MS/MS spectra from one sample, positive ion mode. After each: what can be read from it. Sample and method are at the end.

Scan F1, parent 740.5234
79.054 : 12 <C6H7+>, 81.070 : 55 <C6H9+>, 83.086 : 11 <C6H11+>, 91.054 : 7 <C7H7+>,
93.070 : 17 <C7H9+>, 95.086 : 49 <C7H11+>, 97.101 : 7 <C7H13+>, 105.070 : 6 <C8H9+>,
107.086 : 11 <C8H11+>, 109.101 : 22 <C8H13+>, 119.086 : 7 <C9H11+>, 121.101 : 12 <C9H13+>,
123.117 : 13 <C9H15+>, 133.101 : 9 <C10H13+>, 134.982 : 7, 135.117 : 7 <C10H15+>,
137.132 : 5 <C10H17+>, 147.117 : 6 <C11H15+>, 161.132 : 5 <C12H17+>, 184.073 : 12 <C5H15NO4P+>,
263.237 : 8 <C18H31O+>, 306.278 : 13 <C20H36NO+>, 308.294 : 6 <C20H38NO+>, 337.273 : 8 <C21H37O3+>,
551.503 : 7 <C35H67O4+ (loss of C6H8NO4P)>, 599.503 : 100 <C39H67O4+ (loss of C2H8NO4P)>, 600.507 : 53, 601.511 : 9
Result: The ion is C41H75NO8P+. Likely class: Glycerophospholipids. Confidence 1.00. tR 5.7 min.

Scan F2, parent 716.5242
79.054 : 8 <C6H7+>, 81.070 : 39 <C6H9+>, 83.086 : 15 <C6H11+>, 85.101 : 12 <C6H13+>,
89.060 : 5, 91.054 : 5 <C7H7+>, 93.070 : 12 <C7H9+>, 95.086 : 42 <C7H11+>,
97.101 : 10 <C7H13+>, 107.085 : 8 <C8H11+>, 109.101 : 21 <C8H13+>, 119.086 : 5 <C9H11+>,
121.101 : 10 <C9H13+>, 123.117 : 11 <C9H15+>, 133.101 : 6 <C10H13+>, 135.117 : 7 <C10H15+>,
263.237 : 6 <C18H31O+>, 306.278 : 6 <C20H36NO+>, 337.274 : 5 <C21H37O3+>, 447.347 : 6 <C28H47O4+>,
575.503 : 100 <C37H67O4+ (loss of C2H8NO4P)>, 576.507 : 50, 577.511 : 8, 587.503 : 15 <C38H67O4+ (loss of CH8NO4P)>,
588.506 : 7, 589.514 : 7, 600.507 : 5, 601.516 : 9
Result: [M+H]+ of PE 34:2, C39H74NO8P (rule-based lipid annotation). tR 5.7 min.

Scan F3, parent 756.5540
79.054 : 2, 81.070 : 10 <C6H9+>, 83.086 : 2, 86.096 : 9 <C5H12N+>,
91.054 : 1, 93.070 : 3, 95.086 : 9 <C7H11+>, 97.101 : 1,
107.086 : 3, 109.101 : 4 <C8H13+>, 113.000 : 2, 121.101 : 2,
123.117 : 3, 125.000 : 5 <C2H6O4P+>, 133.101 : 2, 135.117 : 2,
147.117 : 1, 169.026 : 5 <C4H10O5P+>, 184.073 : 100 <C5H15NO4P+>, 185.077 : 3,
263.237 : 2, 283.262 : 1, 337.273 : 2, 447.348 : 1,
599.503 : 25 <C39H67O4+ (loss of C3H12NO4P)>, 600.507 : 15, 601.511 : 4, 627.534 : 2
Result: Fragments are those of a phosphatidylcholine. Mass fits PC 34:3, C42H78NO8P, as [M+H]+. tR 5.7 min.

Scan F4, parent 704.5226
79.054 : 5 <C6H7+>, 81.070 : 29 <C6H9+>, 83.086 : 11 <C6H11+>, 85.101 : 10 <C6H13+>,
91.054 : 4, 93.070 : 7 <C7H9+>, 95.086 : 33 <C7H11+>, 96.089 : 3,
97.101 : 7 <C7H13+>, 105.070 : 3, 107.086 : 5 <C8H11+>, 109.101 : 17 <C8H13+>,
113.000 : 3, 119.086 : 3, 121.101 : 5 <C9H13+>, 123.117 : 10 <C9H15+>,
133.101 : 3, 135.117 : 4, 137.132 : 4, 169.026 : 13 <C4H10O5P+>,
239.237 : 5 <C16H31O+>, 263.236 : 4 <C18H31O+>, 313.273 : 4, 447.347 : 5,
574.491 : 8, 575.503 : 100 <C37H67O4+ (loss of CH8NO4P)>, 576.507 : 48, 577.513 : 10
Result: The ion is C38H75NO8P+. Likely class: Glycerophospholipids. Confidence 0.99. tR 5.7 min.

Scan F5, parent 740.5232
79.054 : 10 <C6H7+>, 81.070 : 45 <C6H9+>, 83.086 : 11 <C6H11+>, 91.054 : 6 <C7H7+>,
93.070 : 15 <C7H9+>, 95.086 : 43 <C7H11+>, 97.101 : 7 <C7H13+>, 105.070 : 6 <C8H9+>,
107.086 : 9 <C8H11+>, 109.101 : 20 <C8H13+>, 119.085 : 6 <C9H11+>, 121.101 : 9 <C9H13+>,
123.117 : 12 <C9H15+>, 133.101 : 7 <C10H13+>, 134.982 : 9, 135.117 : 8 <C10H15+>,
147.117 : 6 <C11H15+>, 184.073 : 15 <C5H15NO4P+>, 263.237 : 8 <C18H31O+>, 306.279 : 17 <C20H36NO+>,
308.294 : 14 <C20H38NO+>, 337.274 : 13 <C21H37O3+>, 551.503 : 16 <C35H67O4+ (loss of C6H8NO4P)>, 552.506 : 8,
599.504 : 100 <C39H67O4+ (loss of C2H8NO4P)>, 600.507 : 46, 601.512 : 9, 629.487 : 6
Result: The ion is C41H75NO8P+. Likely class: Glycerophospholipids. Confidence 1.00. tR 5.8 min.

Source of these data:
Species: Zea mays
MS platform: Q-Exactive
Preparation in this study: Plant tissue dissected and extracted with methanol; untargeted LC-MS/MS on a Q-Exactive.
Extract: methanol
Material: corn plant tissue
Treatment: untreated control
Study: Corn-Bacillus Interaction V
Repository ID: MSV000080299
